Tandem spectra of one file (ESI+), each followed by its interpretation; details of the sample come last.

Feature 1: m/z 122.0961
+++, above 30% of base peak: [79.0541 [C6H7+], 77.0384 [C6H5+], 106.0647 [C7H8N+], 53.0380 [C4H5+]]
++, 5-30%: [92.0496 [C6H6N+], 107.0719 [C7H9N+•], 42.0334 [C2H4N+], 51.0224 [C4H3+], 78.0333 [C5H4N+], 55.0539 [C4H7+], 81.0691 [C6H9+], 65.0380 [C5H5+], 52.0296, 66.0453, 67.0408, 119.0687, 104.0502]
+, below 5%: [79.0985]
Which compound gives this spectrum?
Ion C8H12N+, likely [M+H]+ of C8H11N; structure open. Class: Pyridines and derivatives. (p = 0.98). Retention 12.7 min.
Possible structures for C8H11N [M+H]+ (probability): 2,4,6-Trimethylpyridine, Cc1cc(C)nc(C)c1, p=0.28 | 2,3,6-trimethylpyridine, Cc1ccc(C)c(C)n1, p=0.06 | 2,3,5-Trimethylpyridine, Cc1cnc(C)c(C)c1, p=0.04 | none of these, p=0.62

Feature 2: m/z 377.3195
+++, above 30% of base peak: [377.3205 [C28H41+ (precursor)], 159.1169 [C12H15+], 157.1013 [C12H13+]]
++, 5-30%: [69.0698 [C5H9+], 171.1170 [C13H15+], 95.0863 [C7H11+], 149.1320 [C11H17+], 253.1935 [C19H25+], 265.1967, 197.1319 [C15H17+], 71.0855 [C5H11+]]
+, below 5%: [185.1335, 158.1095, 127.0524, 163.1482 [C12H19+], 279.2110 [C21H27+], 251.1771, 109.0983]
Identity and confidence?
Ion formula C28H41+; adduct and structure open. (p = 0.99). Retention 12.7 min.
Possible structures for C28H44O2 [M+H-2H2O]+ (probability): CC1=C(C=CC2=CCCC3(C)C2CCC3C(C)C=CC(C)C(C)C)CC(O)CC1O, p=0.06 | CC(C)C(C)C=CC(C)C1CCC2C3=C(CCC21C)C1(C)CCC(O)CC1(O)C=C3 (in silico), p=0.05 | none of these, p=0.89

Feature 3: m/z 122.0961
+++, above 30% of base peak: [122.0964 [C8H12N+ (precursor)]]
++, 5-30%: [107.0728 [C7H9N+•], 79.0541 [C6H7+], 65.0387 [C5H5+], 81.0700 [C6H9+], 41.0383 [C3H5+], 106.0643 [C7H8N+]]
+, below 5%: [53.0381 [C4H5+], 77.0379 [C6H5+], 53.0544]
Annotation?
Ion formula C8H12N+; adduct and structure open. Class: Pyridines and derivatives. (p = 1.00). Retention 12.7 min.

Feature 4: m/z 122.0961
+++, above 30% of base peak: [77.0382 [C6H5+], 53.0382 [C4H5+], 79.0541 [C6H7+], 78.0336 [C5H4N+], 41.0381 [C3H5+], 106.0640 [C7H8N+]]
++, 5-30%: [92.0494 [C6H6N+], 65.0385 [C5H5+], 80.0487 [C5H6N+], 89.0384, 118.0650, 91.0535 [C7H7+], 103.0526, 81.0682, 63.0219 [C5H3+], 42.0336 [C2H4N+], 40.0176 [C2H2N+], 80.0678]
Best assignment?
Ion formula C8H12N+; adduct and structure open. Class: Pyridines and derivatives. (p = 1.00). Retention 12.7 min.

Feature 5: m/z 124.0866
+++, above 30% of base peak: [42.0333 [C2H4N+], 124.0867 [C6H10N3+ (precursor)], 83.0605 [C4H7N2+]]
++, 5-30%: [107.0605 [C6H7N2+]]
+, below 5%: [66.0330, 42.0672, 59.0610, 43.0280, 83.1082]
Best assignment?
Ion formula C6H10N3+; adduct and structure open. (p = 1.00). Retention 12.7 min.

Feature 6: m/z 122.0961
+++, above 30% of base peak: [122.0964 [C8H12N+ (precursor)]]
++, 5-30%: [106.0651 [C7H8N+], 79.0543 [C6H7+], 107.0723 [C7H9N+•], 53.0384 [C4H5+], 81.0693 [C6H9+]]
+, below 5%: [56.9631, 94.0650 [C6H8N+], 120.0783, 83.0673, 80.0612, 77.0386 [C6H5+], 80.0480, 66.0462, 45.0332, 41.0383 [C3H5+], 78.0337 [C5H4N+], 92.0494 [C6H6N+]]
Best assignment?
Ion formula C8H12N+; adduct and structure open. Class: Pyridines and derivatives. (p = 1.00). Retention 12.7 min.

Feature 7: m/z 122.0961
+++, above 30% of base peak: [77.0389 [C6H5+], 106.0647 [C7H8N+], 120.0799, 53.0383 [C4H5+], 79.0542 [C6H7+], 51.0223 [C4H3+]]
++, 5-30%: [92.0482, 80.0492 [C5H6N+], 41.0375 [C3H5+], 107.0719 [C7H9N+•], 67.0406, 42.0327, 65.0388 [C5H5+], 78.0335 [C5H4N+], 55.0531 [C4H7+], 81.0693 [C6H9+], 93.0673, 66.0321]
What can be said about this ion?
Ion C8H12N+, likely [M+H]+ of C8H11N; structure open. Class: Pyridines and derivatives. (p = 0.99). Retention 12.7 min.
Possible structures for C8H11N [M+H]+ (probability): 2,4,6-Trimethylpyridine, Cc1cc(C)nc(C)c1, p=0.28 | 2,3,6-trimethylpyridine, Cc1ccc(C)c(C)n1, p=0.06 | 2,3,5-Trimethylpyridine, Cc1cnc(C)c(C)c1, p=0.04 | none of these, p=0.62

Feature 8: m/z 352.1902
+++, above 30% of base peak: [352.1904 [C22H26NO3+ (precursor)], 216.0656 [C12H10NO3+], 258.1123 [C15H16NO3+], 280.1330 [C18H18NO2+]]
++, 5-30%: [81.0699 [C6H9+], 98.9921, 270.1118 [C16H16NO3+], 284.1290, 244.0998, 223.0977 [C15H13NO+•], 272.1288, 182.0935, 252.1141, 231.0893, 201.0771, 282.1115 [C17H16NO3+], 241.1180, 137.0943]
Best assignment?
Ion formula C22H26NO3+; adduct and structure open. (p = 0.96). Retention 12.8 min.

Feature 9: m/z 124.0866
+++, above 30% of base peak: [42.0330 [C2H4N+], 124.0864 [C6H10N3+ (precursor)], 83.0603 [C4H7N2+]]
++, 5-30%: [107.0600 [C6H7N2+], 66.0340 [C4H4N+]]
+, below 5%: [56.0491, 42.0649, 67.9348, 106.0644, 83.1039, 84.0619, 55.9331, 80.0489, 55.0535, 107.8600]
Identity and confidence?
Ion formula C6H10N3+; adduct and structure open. (p = 1.00). Retention 12.8 min.

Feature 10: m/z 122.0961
+++, above 30% of base peak: [122.0963 [C8H12N+ (precursor)]]
++, 5-30%: [79.0540 [C6H7+], 106.0647 [C7H8N+], 107.0722 [C7H9N+•], 53.0375 [C4H5+], 66.0464, 81.0703 [C6H9+]]
+, below 5%: [78.0420, 41.0384 [C3H5+], 77.0375 [C6H5+], 94.0644 [C6H8N+], 91.0517, 92.0493, 106.1227]
Best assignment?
Ion C8H12N+, likely [M+H]+ of C8H11N; structure open. Class: Pyridines and derivatives. (p = 0.97). Retention 12.8 min.
Possible structures for C8H11N [M+H]+ (probability): 2,4,6-Trimethylpyridine, Cc1cc(C)nc(C)c1, p=0.48 | 2,3,6-trimethylpyridine, Cc1ccc(C)c(C)n1, p=0.06 | none of these, p=0.46

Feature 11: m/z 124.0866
+++, above 30% of base peak: [42.0335 [C2H4N+], 124.0865 [C6H10N3+ (precursor)], 83.0602 [C4H7N2+]]
++, 5-30%: [66.0332 [C4H4N+], 107.0597 [C6H7N2+]]
+, below 5%: [42.0664, 56.9649]
What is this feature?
Ion formula C6H10N3+; adduct and structure open. (p = 0.98). Retention 12.8 min.

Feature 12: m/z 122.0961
+++, above 30% of base peak: [122.0962 [C8H12N+ (precursor)]]
++, 5-30%: [79.0539 [C6H7+], 106.0643 [C7H8N+], 107.0729 [C7H9N+•], 53.0385 [C4H5+], 81.0694 [C6H9+]]
+, below 5%: [94.0649 [C6H8N+], 65.0391 [C5H5+], 66.0456, 80.9392, 45.0328, 77.0364, 82.0649 [C5H8N+], 42.0325, 79.0809, 65.0549]
Which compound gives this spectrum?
Ion C8H12N+, likely [M+H]+ of C8H11N; structure open. Class: Pyridines and derivatives. (p = 0.95). Retention 12.8 min.
Possible structures for C8H11N [M+H]+ (probability): 2,4,6-Trimethylpyridine, Cc1cc(C)nc(C)c1, p=0.48 | 2,3,6-trimethylpyridine, Cc1ccc(C)c(C)n1, p=0.06 | none of these, p=0.46

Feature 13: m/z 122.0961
+++, above 30% of base peak: [106.0646 [C7H8N+], 77.0382 [C6H5+], 80.0492 [C5H6N+], 65.0379 [C5H5+], 41.0382 [C3H5+], 79.0540 [C6H7+], 53.0378 [C4H5+]]
++, 5-30%: [91.0529, 42.0333 [C2H4N+], 55.0531, 67.0409, 66.0457, 92.0469, 107.0722, 77.1123]
+, below 5%: [120.0805, 93.0697, 66.0312]
What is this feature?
Ion C8H12N+, likely [M+H]+ of C8H11N; structure open. Class: Pyridines and derivatives. (p = 0.99). Retention 12.8 min.
Possible structures for C8H11N [M+H]+ (probability): 2,4,6-Trimethylpyridine, Cc1cc(C)nc(C)c1, p=0.28 | 2,3,6-trimethylpyridine, Cc1ccc(C)c(C)n1, p=0.06 | 2,3,5-Trimethylpyridine, Cc1cnc(C)c(C)c1, p=0.04 | none of these, p=0.62

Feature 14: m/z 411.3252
+++, above 30% of base peak: [69.0697 [C5H9+], 57.0698 [C4H9+], 83.0860 [C6H11+]]
++, 5-30%: [145.1007 [C11H13+], 235.1477, 251.1784 [C19H23+], 95.0849 [C7H11+], 157.1032, 135.1165 [C10H15+], 411.3243 [C28H43O2+ (precursor)], 295.2393, 189.1651, 241.1954 [C18H25+], 135.0791, 319.2415, 147.1164 [C11H15+], 185.1315 [C14H17+], 269.1881]
What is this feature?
Tentative composition C28H43O2+. (p = 0.90). Retention 12.8 min.

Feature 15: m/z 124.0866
+++, above 30% of base peak: [42.0332 [C2H4N+], 124.0865 [C6H10N3+ (precursor)], 83.0601 [C4H7N2+]]
++, 5-30%: [66.0337 [C4H4N+]]
+, below 5%: [107.0585, 57.9337, 59.0304, 42.0650, 81.0585]
Which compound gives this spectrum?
Ion formula C6H10N3+; adduct and structure open. (p = 0.98). Retention 12.8 min.

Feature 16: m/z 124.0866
+++, above 30% of base peak: [42.0332 [C2H4N+], 83.0602 [C4H7N2+], 124.0863 [C6H10N3+ (precursor)]]
++, 5-30%: [66.0337 [C4H4N+], 107.0594 [C6H7N2+]]
+, below 5%: [57.0329, 95.0729, 42.0670, 43.0278, 108.0716, 43.0358, 98.9760]
Which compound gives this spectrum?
Ion formula C6H10N3+; adduct and structure open. (p = 1.00). Retention 12.8 min.

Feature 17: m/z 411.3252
+++, above 30% of base peak: [411.3250 [C28H43O2+ (precursor)], 125.1319 [C9H17+], 69.0696 [C5H9+]]
++, 5-30%: [393.3145 [C28H41O+], 269.1903 [C19H25O+], 375.3051 [C28H39+], 383.3304 [C27H43O+], 287.2008 [C19H27O2+], 257.1907, 57.0697 [C4H9+], 323.2344, 267.1725, 199.1444, 145.1017 [C11H13+], 163.1106 [C11H15O+], 83.0852 [C6H11+], 281.1900 [C20H25O+], 271.2035]
Annotation?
Ion formula C28H43O2+; adduct and structure open. (p = 0.97). Retention 12.9 min.

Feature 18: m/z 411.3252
+++, above 30% of base peak: [69.0696 [C5H9+]]
++, 5-30%: [83.0850 [C6H11+], 293.2257 [C22H29+], 225.1666, 57.0694 [C4H9+], 81.0697 [C6H9+], 125.1330 [C9H17+], 269.1899 [C19H25O+], 71.0843, 411.3240 [C28H43O2+ (precursor)], 161.1317 [C12H17+], 383.3319, 393.3118, 211.1466, 187.1481 [C14H19+], 55.0531 [C4H7+], 109.1010 [C8H13+], 175.1112 [C12H15O+]]
Best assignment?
Ion formula C28H43O2+; adduct and structure open. Class: Steroids and steroid derivatives. (p = 0.96). Retention 12.9 min.
Possible structures for C28H42O2 [M+H]+ (probability): CC(C)C(C)C=CC(C)C1CCC2=C3C(=O)C=C4CC(O)CCC4(C)C3CCC21C, p=0.05 | CC(C)C(C)C=CC(C)C1CCC2C3=CCC45OC4C(=O)CCC5(C)C3CCC21C, p=0.03 | CC(C)C(C)C=CC(C)C1CCC2C3=CC=C4CC(O)CCC4(C)C3C(=O)CC21C, p=0.03 | none of these, p=0.89

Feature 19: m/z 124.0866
+++, above 30% of base peak: [42.0334 [C2H4N+], 124.0869 [C6H10N3+ (precursor)], 83.0604 [C4H7N2+]]
++, 5-30%: [107.0603 [C6H7N2+], 66.0344 [C4H4N+]]
+, below 5%: [43.0538 [C3H7+], 106.0657, 83.0869, 42.0647, 56.0482, 83.1049]
Annotation?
Ion formula C6H10N3+; adduct and structure open. (p = 1.00). Retention 12.9 min.

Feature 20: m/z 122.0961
+++, above 30% of base peak: [77.0388 [C6H5+], 51.0235 [C4H3+], 106.0641 [C7H8N+], 41.0382 [C3H5+], 80.0489 [C5H6N+], 79.0538 [C6H7+], 53.0386 [C4H5+]]
++, 5-30%: [92.0490 [C6H6N+], 120.0817, 65.0383 [C5H5+], 42.0331 [C2H4N+], 55.0539 [C4H7+], 66.0455, 107.0720, 91.0533 [C7H7+], 64.9687, 40.0312]
+, below 5%: [51.0501]
Identity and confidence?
Ion C8H12N+, likely [M+H]+ of C8H11N; structure open. Class: Pyridines and derivatives. (p = 0.99). Retention 12.9 min.
Possible structures for C8H11N [M+H]+ (probability): 2,4,6-Trimethylpyridine, Cc1cc(C)nc(C)c1, p=0.28 | 2,3,6-trimethylpyridine, Cc1ccc(C)c(C)n1, p=0.06 | 2,3,5-Trimethylpyridine, Cc1cnc(C)c(C)c1, p=0.04 | none of these, p=0.62

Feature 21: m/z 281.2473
+++, above 30% of base peak: [69.0701 [C5H9+], 83.0852 [C6H11+], 55.0542 [C4H7+], 95.0850 [C7H11+], 97.1005 [C7H13+]]
++, 5-30%: [119.0847 [C9H11+], 57.0697 [C4H9+], 81.0694 [C6H9+], 147.1171 [C11H15+], 133.0991, 67.0543 [C5H7+], 121.1013 [C9H13+], 93.0702 [C7H9+], 123.1170 [C9H15+], 109.1008 [C8H13+], 71.0489 [C4H7O+], 105.0703 [C8H9+], 107.0840]
Identity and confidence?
Ion formula C18H33O2+; adduct and structure open. Class: Fatty Acyls. (p = 1.00). Retention 12.9 min.

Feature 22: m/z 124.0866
+++, above 30% of base peak: [42.0334 [C2H4N+], 124.0872 [C6H10N3+ (precursor)], 83.0603 [C4H7N2+]]
++, 5-30%: [107.0604 [C6H7N2+], 66.0338 [C4H4N+]]
+, below 5%: [41.9882, 80.0485, 42.0589, 78.0337, 83.0952, 84.0777, 43.0284]
Which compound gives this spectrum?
Ion formula C6H10N3+; adduct and structure open. (p = 1.00). Retention 12.9 min.

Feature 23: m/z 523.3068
+++, above 30% of base peak: [144.0806 [C10H10N+], 198.1277 [C14H16N+], 212.1432 [C15H18N+]]
++, 5-30%: [130.0650 [C9H8N+], 158.0961 [C11H12N+], 69.0696 [C5H9+], 183.1037, 169.0884, 196.1121 [C14H14N+], 285.1382 [C20H17N2+], 170.0964 [C12H12N+], 156.0809 [C11H10N+]]
+, below 5%: [182.0968 [C13H12N+], 210.1283, 168.0807, 197.1191, 144.1425, 145.0870]
Identity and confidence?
Tentative composition C33H39N4O2+. Class: Indoles and derivatives. (p = 0.78). Retention 12.9 min.

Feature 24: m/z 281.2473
+++, above 30% of base peak: [97.1003 [C7H13+], 83.0850 [C6H11+], 111.1159 [C8H15+], 69.0695 [C5H9+], 133.1002 [C10H13+], 264.1245]
++, 5-30%: [263.2374 [C18H31O+], 55.0535 [C4H7+], 163.1465, 71.0491 [C4H7O+], 219.2110 [C16H27+], 149.1317 [C11H17+], 147.1159 [C11H15+], 57.0689 [C4H9+], 179.1775, 71.0860 [C5H11+], 165.1260, 123.1158 [C9H15+]]
Identity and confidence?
Ion formula C18H33O2+; adduct and structure open. Class: Fatty Acyls. (p = 1.00). Retention 13.0 min.

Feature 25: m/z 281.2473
+++, above 30% of base peak: [69.0696 [C5H9+], 83.0850 [C6H11+], 67.0541 [C5H7+], 109.1002 [C8H13+], 55.0537 [C4H7+], 222.1125, 147.1171 [C11H15+], 97.1002 [C7H13+]]
++, 5-30%: [95.0849 [C7H11+], 107.0862 [C8H11+], 149.1324 [C11H17+], 119.0856 [C9H11+], 43.0174 [C2H3O+], 219.2080, 252.1265, 79.0539 [C6H7+], 123.0783, 85.1004 [C6H13+]]
What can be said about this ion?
Ion formula C18H33O2+; adduct and structure open. Class: Fatty Acyls. (p = 1.00). Retention 13.0 min.

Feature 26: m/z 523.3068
+++, above 30% of base peak: [212.1432 [C15H18N+], 198.1279 [C14H16N+], 144.0805 [C10H10N+], 399.1813 [C24H23N4O2+]]
++, 5-30%: [455.2443 [C28H31N4O2+], 467.2439 [C29H31N4O2+], 387.1817 [C23H23N4O2+], 411.1815 [C25H23N4O2+], 158.0962 [C11H12N+], 196.1122 [C14H14N+], 523.3063 [C33H39N4O2+ (precursor)], 266.1896 [C19H24N+]]
+, below 5%: [210.1273 [C15H16N+], 285.1384 [C20H17N2+], 254.0920 [C14H12N3O2+], 268.1083 [C15H14N3O2+], 130.0649 [C9H8N+], 224.1439]
Best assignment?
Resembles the [M+H]+ spectrum of Amauromine (C=CC(C)(C)C12CC3C(=O)N4C(CC5(C(C)(C)C=C)c6ccccc6NC45)C(=O)N3C1Nc1ccccc12, m/z 509.2911); the precursor differs by +CH2. Formula C33H38N4O2, [M+H]+. The scaffold is a hypothesis. Retention 13.0 min.

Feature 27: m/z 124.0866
+++, above 30% of base peak: [42.0331 [C2H4N+], 124.0865 [C6H10N3+ (precursor)], 83.0602 [C4H7N2+]]
+, below 5%: [107.0602 [C6H7N2+], 43.0279, 83.0081, 42.0577, 83.1149, 66.0329, 67.0545]
Which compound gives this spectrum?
Ion formula C6H10N3+; adduct and structure open. (p = 0.98). Retention 13.0 min.

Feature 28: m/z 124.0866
+++, above 30% of base peak: [42.0331 [C2H4N+], 124.0866 [C6H10N3+ (precursor)], 83.0604 [C4H7N2+]]
++, 5-30%: [107.0595 [C6H7N2+], 66.0334 [C4H4N+]]
+, below 5%: [67.9344, 83.0960, 59.0603, 42.0667, 82.9326]
Best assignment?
Ion formula C6H10N3+; adduct and structure open. (p = 1.00). Retention 13.0 min.

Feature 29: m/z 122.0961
+++, above 30% of base peak: [77.0386 [C6H5+], 106.0651 [C7H8N+], 53.0391 [C4H5+], 51.0223 [C4H3+]]
++, 5-30%: [120.0822, 79.0536 [C6H7+], 41.0372, 65.0393 [C5H5+], 40.0302, 80.0478, 81.0695 [C6H9+], 78.0344 [C5H4N+], 107.0709, 52.0300, 79.0403, 105.0554, 91.0406]
+, below 5%: [57.0563]
Which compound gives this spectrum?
Ion C8H12N+, likely [M+H]+ of C8H11N; structure open. Class: Pyridines and derivatives. (p = 0.98). Retention 13.0 min.
Possible structures for C8H11N [M+H]+ (probability): 2,4,6-Trimethylpyridine, Cc1cc(C)nc(C)c1, p=0.28 | 2,3,6-trimethylpyridine, Cc1ccc(C)c(C)n1, p=0.06 | 2,3,5-Trimethylpyridine, Cc1cnc(C)c(C)c1, p=0.04 | none of these, p=0.62

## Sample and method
Organism or sample type: Aspergillus section Flavi
Acquired on: Agilent Quadrupole Time-of-Flight LC/MS
Sample metadata: medium: Czapek yeast agar (CYA); material: agar culture plugs; time: 7 days; extract: isopropanol:ethyl acetate (1:3) with 1% formic acid
Dataset: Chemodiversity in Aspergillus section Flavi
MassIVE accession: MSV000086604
